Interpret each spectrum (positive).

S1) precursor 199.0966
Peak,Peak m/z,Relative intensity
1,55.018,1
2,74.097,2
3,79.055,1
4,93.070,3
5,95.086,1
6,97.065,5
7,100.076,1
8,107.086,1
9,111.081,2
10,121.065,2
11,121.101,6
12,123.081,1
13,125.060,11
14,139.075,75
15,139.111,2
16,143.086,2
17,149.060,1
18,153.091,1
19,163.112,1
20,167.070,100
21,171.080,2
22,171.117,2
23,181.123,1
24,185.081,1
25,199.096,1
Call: C10H15O4+; most likely C10H14O4 as [M+H]+. No structure assigned. Eluted at 6.1 min.
Peaks: m/z 97.065 C6H9O+ (C4H6O3 lost) | m/z 121.101 C9H13+ (CH2O4 lost) | m/z 125.060 C7H9O2+ (C3H6O2 lost) | m/z 139.075 C8H11O2+ (C2H4O2 lost) | m/z 167.070 C9H11O3+ (CH4O lost) | m/z 199.096 C10H15O4+ precursor

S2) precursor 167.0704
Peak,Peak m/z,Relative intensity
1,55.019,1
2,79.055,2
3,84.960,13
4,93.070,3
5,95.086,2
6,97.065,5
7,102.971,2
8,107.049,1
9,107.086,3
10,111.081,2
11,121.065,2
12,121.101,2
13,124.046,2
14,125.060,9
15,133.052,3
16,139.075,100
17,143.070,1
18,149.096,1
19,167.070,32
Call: Best ion formula, uncertain: C9H11O3+. Eluted at 6.1 min.
Peaks: m/z 97.065 C6H9O+ (C3H2O2 lost) | m/z 125.060 C7H9O2+ (C2H2O lost) | m/z 139.075 C8H11O2+ (CO lost) | m/z 167.070 C9H11O3+ precursor

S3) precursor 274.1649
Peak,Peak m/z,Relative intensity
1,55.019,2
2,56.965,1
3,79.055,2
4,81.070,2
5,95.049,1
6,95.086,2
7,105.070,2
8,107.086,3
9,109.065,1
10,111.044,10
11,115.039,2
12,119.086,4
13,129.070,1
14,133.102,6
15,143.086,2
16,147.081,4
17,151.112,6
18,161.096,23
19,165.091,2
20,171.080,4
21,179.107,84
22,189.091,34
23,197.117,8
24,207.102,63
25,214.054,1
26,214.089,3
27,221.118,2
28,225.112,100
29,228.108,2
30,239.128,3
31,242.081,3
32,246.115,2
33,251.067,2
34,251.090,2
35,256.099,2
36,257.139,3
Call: Ion formula C13H24NO5+; adduct and structure open. Eluted at 6.1 min.
Peaks: m/z 111.044 C6H7O2+ (C7H17NO3 lost) | m/z 119.086 C9H11+ (C4H13NO5 lost) | m/z 133.102 C10H13+ (C3H11NO5 lost) | m/z 147.081 C10H11O+ (C3H13NO4 lost) | m/z 151.112 C10H15O+ (C3H9NO4 lost) | m/z 161.096 C11H13O+ (C2H11NO4 lost) | m/z 179.107 C11H15O2+ (C2H9NO3 lost) | m/z 189.091 C12H13O2+ (CH11NO3 lost) | m/z 197.117 C11H17O3+ (C2H7NO2 lost) | m/z 207.102 C12H15O3+ (CH9NO2 lost) | m/z 225.112 C12H17O4+ (CH7NO lost)

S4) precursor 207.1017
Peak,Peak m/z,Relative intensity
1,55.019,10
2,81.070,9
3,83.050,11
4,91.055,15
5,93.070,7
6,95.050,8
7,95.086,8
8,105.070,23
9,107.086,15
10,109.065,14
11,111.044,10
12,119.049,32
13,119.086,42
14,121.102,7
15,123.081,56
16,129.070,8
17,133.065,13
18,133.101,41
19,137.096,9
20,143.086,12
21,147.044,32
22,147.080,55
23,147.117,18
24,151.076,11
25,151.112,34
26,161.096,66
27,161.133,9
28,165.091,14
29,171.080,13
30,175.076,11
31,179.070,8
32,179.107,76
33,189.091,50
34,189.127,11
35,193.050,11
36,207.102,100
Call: Ion formula C12H15O3+; adduct and structure open. Co-elutes with S3, which gives this ion as a fragment: possibly formed in the source. Eluted at 6.0 min.
Peaks: m/z 55.019 C3H3O+ (C9H12O2 lost) | m/z 81.070 C6H9+ (C6H6O3 lost) | m/z 83.050 C5H7O+ (C7H8O2 lost) | m/z 91.055 C7H7+ (C5H8O3 lost) | m/z 93.070 C7H9+ (C5H6O3 lost) | m/z 95.050 C6H7O+ (C6H8O2 lost) | m/z 95.086 C7H11+ (C5H4O3 lost) | m/z 105.070 C8H9+ (C4H6O3 lost) | m/z 107.086 C8H11+ (C4H4O3 lost) | m/z 109.065 C7H9O+ (C5H6O2 lost) | m/z 111.044 C6H7O2+ (C6H8O lost) | m/z 119.049 C8H7O+ (C4H8O2 lost) | m/z 119.086 C9H11+ (C3H4O3 lost) | m/z 121.102 C9H13+ (C3H2O3 lost) | m/z 123.081 C8H11O+ (C4H4O2 lost) | m/z 129.070 C10H9+ (C2H6O3 lost) | m/z 133.065 C9H9O+ (C3H6O2 lost) | m/z 133.101 C10H13+ (C2H2O3 lost) | m/z 137.096 C9H13O+ (C3H2O2 lost) | m/z 143.086 C11H11+ (CH2O2 + H2O lost) | m/z 147.044 C9H7O2+ (C3H8O lost) | m/z 147.080 C10H11O+ (C2H4O2 lost) | m/z 151.076 C9H11O2+ (C3H4O lost) | m/z 151.112 C10H15O+ (C2O2 lost) | m/z 161.096 C11H13O+ (CH2O2 lost) | m/z 165.091 C10H13O2+ (C2H2O lost) | m/z 171.080 C12H11O+ (2 H2O lost) | m/z 175.076 C11H11O2+ (CH4O lost) | m/z 179.107 C11H15O2+ (CO lost) | m/z 189.091 C12H13O2+ (H2O lost) | m/z 207.102 C12H15O3+ precursor

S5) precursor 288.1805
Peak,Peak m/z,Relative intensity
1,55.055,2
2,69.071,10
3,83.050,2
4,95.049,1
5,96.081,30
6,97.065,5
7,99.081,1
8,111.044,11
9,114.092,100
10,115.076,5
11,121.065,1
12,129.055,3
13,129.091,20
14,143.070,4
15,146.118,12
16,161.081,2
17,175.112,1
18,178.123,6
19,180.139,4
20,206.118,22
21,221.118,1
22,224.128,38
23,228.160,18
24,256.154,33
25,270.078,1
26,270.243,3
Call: C14H26NO5+; most likely C14H25NO5 as [M+H]+. No structure assigned. Eluted at 6.1 min.
Structure candidates for C14H25NO5 [M+H]+, most likely first: COC(=O)CCCCCNC(=O)CCCCCC(=O)O (in silico), p=10% | COC(=O)CCCCCNC(=O)CCCCC(=O)OC (in silico), p=5% | other, p=85%
Peaks: m/z 69.071 C5H9+ | m/z 96.081 C6H10N+ (C8H16O5 lost) | m/z 97.065 C6H9O+ (C8H17NO4 lost) | m/z 111.044 C6H7O2+ (C8H19NO3 lost) | m/z 114.092 C6H12NO+ (C8H14O4 lost) | m/z 115.076 C6H11O2+ (C8H15NO3 lost) | m/z 129.091 C7H13O2+ (C7H13NO3 lost) | m/z 146.118 C7H16NO2+ (C7H10O3 lost) | m/z 178.123 C11H16NO+ (C3H10O4 lost) | m/z 206.118 C12H16NO2+ (C2H10O3 lost) | m/z 224.128 C12H18NO3+ (C2H8O2 lost) | m/z 228.160 C12H22NO3+ (C2H4O2 lost) | m/z 256.154 C13H22NO4+ (CH4O lost)

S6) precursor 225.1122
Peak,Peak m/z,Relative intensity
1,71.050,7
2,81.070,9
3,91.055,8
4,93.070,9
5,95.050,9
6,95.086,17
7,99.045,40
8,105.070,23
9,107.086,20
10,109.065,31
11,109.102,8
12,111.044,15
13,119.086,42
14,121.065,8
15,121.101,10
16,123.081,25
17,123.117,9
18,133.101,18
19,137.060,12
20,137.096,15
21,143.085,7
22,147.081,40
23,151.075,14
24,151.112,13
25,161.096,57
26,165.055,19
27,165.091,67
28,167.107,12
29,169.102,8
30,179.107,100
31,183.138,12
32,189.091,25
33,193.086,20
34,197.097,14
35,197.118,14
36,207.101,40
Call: Not annotated. Eluted at 6.0 min.

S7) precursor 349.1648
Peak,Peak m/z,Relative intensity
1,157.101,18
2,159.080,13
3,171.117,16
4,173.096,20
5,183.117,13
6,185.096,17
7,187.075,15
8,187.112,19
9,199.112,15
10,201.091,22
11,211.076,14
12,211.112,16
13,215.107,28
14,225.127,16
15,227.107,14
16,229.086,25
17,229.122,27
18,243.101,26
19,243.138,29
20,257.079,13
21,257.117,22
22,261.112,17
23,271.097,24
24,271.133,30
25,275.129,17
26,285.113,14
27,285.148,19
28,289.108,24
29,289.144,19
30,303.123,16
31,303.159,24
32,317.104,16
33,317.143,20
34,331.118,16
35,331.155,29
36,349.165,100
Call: Ion formula C19H25O6+; adduct and structure open. Eluted at 6.1 min.
Peaks: m/z 157.101 C12H13+ (C7H12O6 lost) | m/z 159.080 C11H11O+ (C8H14O5 lost) | m/z 171.117 C13H15+ (C6H10O6 lost) | m/z 173.096 C12H13O+ (C7H12O5 lost) | m/z 183.117 C14H15+ (C5H10O6 lost) | m/z 185.096 C13H13O+ (C6H12O5 lost) | m/z 187.075 C12H11O2+ (C7H14O4 lost) | m/z 187.112 C13H15O+ (C6H10O5 lost) | m/z 199.112 C14H15O+ (C5H10O5 lost) | m/z 201.091 C13H13O2+ (C6H12O4 lost) | m/z 211.112 C15H15O+ (C4H10O5 lost) | m/z 215.107 C14H15O2+ (C5H10O4 lost) | m/z 225.127 C16H17O+ (C3H8O5 lost) | m/z 227.107 C15H15O2+ (C4H10O4 lost) | m/z 229.086 C14H13O3+ (C5H12O3 lost) | m/z 261.112 C15H17O4+ (C4H8O2 lost) | m/z 271.097 C16H15O4+ (C3H10O2 lost) | m/z 271.133 C17H19O3+ (C2H6O3 lost) | m/z 275.129 C16H19O4+ (C3H6O2 lost) | m/z 285.113 C17H17O4+ (C2H8O2 lost) | m/z 289.108 C16H17O5+ (C3H8O lost) | m/z 289.144 C17H21O4+ (C2H4O2 lost) | m/z 303.123 C17H19O5+ (C2H6O lost) | m/z 303.159 C18H23O4+ (CH2O2 lost) | m/z 331.155 C19H23O5+ (H2O lost) | m/z 349.165 C19H25O6+ precursor

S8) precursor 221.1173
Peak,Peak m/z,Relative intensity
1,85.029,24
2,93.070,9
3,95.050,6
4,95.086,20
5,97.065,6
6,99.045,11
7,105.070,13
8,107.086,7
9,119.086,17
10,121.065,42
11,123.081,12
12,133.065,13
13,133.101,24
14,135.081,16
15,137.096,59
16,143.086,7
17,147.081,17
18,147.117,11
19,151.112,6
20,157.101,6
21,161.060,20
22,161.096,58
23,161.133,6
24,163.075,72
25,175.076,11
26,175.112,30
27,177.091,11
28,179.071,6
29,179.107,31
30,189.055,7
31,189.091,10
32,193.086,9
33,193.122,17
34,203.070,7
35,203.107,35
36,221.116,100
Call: No confident match or formula. Eluted at 6.1 min.

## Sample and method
Source given for the study: dissolved organic matter
Instrument: Q Exactive Plus
Preparation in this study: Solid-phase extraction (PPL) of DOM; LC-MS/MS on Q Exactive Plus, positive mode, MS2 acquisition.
Material: dissolved organic matter, PPL extract
Data set: NIOZ data for DOM interlaboratory study
Tags: NIOZ DOM interlaboratory study data
